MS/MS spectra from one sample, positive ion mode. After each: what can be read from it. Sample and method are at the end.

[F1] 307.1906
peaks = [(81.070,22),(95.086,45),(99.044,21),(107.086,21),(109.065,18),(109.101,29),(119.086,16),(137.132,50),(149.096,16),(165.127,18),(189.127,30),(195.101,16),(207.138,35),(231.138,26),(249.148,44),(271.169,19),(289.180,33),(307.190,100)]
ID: Composition C18H27O4+; not identified further. Estimated probability 1.00. RT = 7.9 min.
Peak assignments: 81.070 C6H9+; 95.086 C7H11+; 99.044 C5H7O2+; 107.086 C8H11+; 109.065 C7H9O+ loss of C11H18O3; 109.101 C8H13+ loss of C10H14O4; 119.086 C9H11+ loss of C9H16O4; 137.132 C10H17+ loss of C8H10O4; 149.096 C10H13O+ loss of C8H14O3; 165.127 C11H17O+ loss of C7H10O3; 189.127 C13H17O+ loss of C5H10O3; 195.101 C11H15O3+ loss of C7H12O; 207.138 C13H19O2+ loss of C5H8O2; 231.138 C15H19O2+ loss of C3H8O2; 249.148 C15H21O3+ loss of C3H6O; 271.169 C18H23O2+ loss of 2 H2O; 289.180 C18H25O3+ loss of H2O; 307.190 C18H27O4+ (precursor)

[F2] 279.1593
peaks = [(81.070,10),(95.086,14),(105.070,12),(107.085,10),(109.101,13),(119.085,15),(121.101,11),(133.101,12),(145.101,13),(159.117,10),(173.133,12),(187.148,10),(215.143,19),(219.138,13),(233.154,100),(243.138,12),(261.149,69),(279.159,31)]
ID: C16H23O4+; most likely C16H22O4 as [M+H]+. No structure assigned. Estimated probability 0.89. RT = 7.9 min.
Peak assignments: 81.070 C6H9+ loss of C10H14O4; 95.086 C7H11+ loss of C9H12O4; 105.070 C8H9+ loss of C8H14O4; 107.085 C8H11+ loss of C8H12O4; 109.101 C8H13+ loss of C8H10O4; 119.085 C9H11+ loss of C7H12O4; 145.101 C11H13+ loss of C5H10O4; 159.117 C12H15+ loss of C4H8O4; 173.133 C13H17+ loss of C3H6O4; 187.148 C14H19+ loss of C2H4O4; 215.143 C15H19O+ loss of CH2O2 + H2O; 219.138 C14H19O2+ loss of C2H4O2; 233.154 C15H21O2+ loss of CH2O2; 243.138 C16H19O2+ loss of 2 H2O; 261.149 C16H21O3+ loss of H2O; 279.159 C16H23O4+ (precursor)

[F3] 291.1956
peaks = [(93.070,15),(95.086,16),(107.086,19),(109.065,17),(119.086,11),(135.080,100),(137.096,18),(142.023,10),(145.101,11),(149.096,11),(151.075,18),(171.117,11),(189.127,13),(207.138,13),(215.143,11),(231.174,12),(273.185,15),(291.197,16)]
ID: C18H27O3+; most likely C18H26O3 as [M+H]+. No structure assigned. Estimated probability 0.75. RT = 7.9 min.
Peak assignments: 93.070 C7H9+ loss of C11H18O3; 95.086 C7H11+ loss of C11H16O3; 107.086 C8H11+ loss of C10H16O3; 109.065 C7H9O+ loss of C11H18O2; 119.086 C9H11+ loss of C9H16O3; 135.080 C9H11O+ loss of C9H16O2; 137.096 C9H13O+ loss of C9H14O2; 145.101 C11H13+ loss of C7H14O3; 149.096 C10H13O+ loss of C8H14O2; 151.075 C9H11O2+ loss of C9H16O; 171.117 C13H15+ loss of C5H12O3; 189.127 C13H17O+ loss of C5H10O2; 207.138 C13H19O2+ loss of C5H8O; 215.143 C15H19O+ loss of C3H8O2; 231.174 C16H23O+ loss of C2H4O2; 273.185 C18H25O2+ loss of H2O; 291.197 C18H27O3+ (precursor)
Possible structures for C18H26O3 [M+H]+ (probability): 15,16-bisnor-13-oxo-8(17),11Elabdadien-19-oic acid, C=C1CCC2C(C)(C(=O)O)CCCC2(C)C1C=CC(C)=O, p=9%; CC(=O)C=CC=C(C)C=CC12OC1(C)CC(O)CC2(C)C (in silico), p=4%; something else, p=87%

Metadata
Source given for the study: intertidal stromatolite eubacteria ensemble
MS platform: Q Exactive
Preparation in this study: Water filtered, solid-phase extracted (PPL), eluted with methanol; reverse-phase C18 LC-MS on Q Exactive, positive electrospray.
Run details: setting: stromatolite barrage pool; material: pool water (dissolved organic matter); site: S6; method: C18 reverse phase, positive ESI, Q Exactive; extract: methanol (100%)
Study: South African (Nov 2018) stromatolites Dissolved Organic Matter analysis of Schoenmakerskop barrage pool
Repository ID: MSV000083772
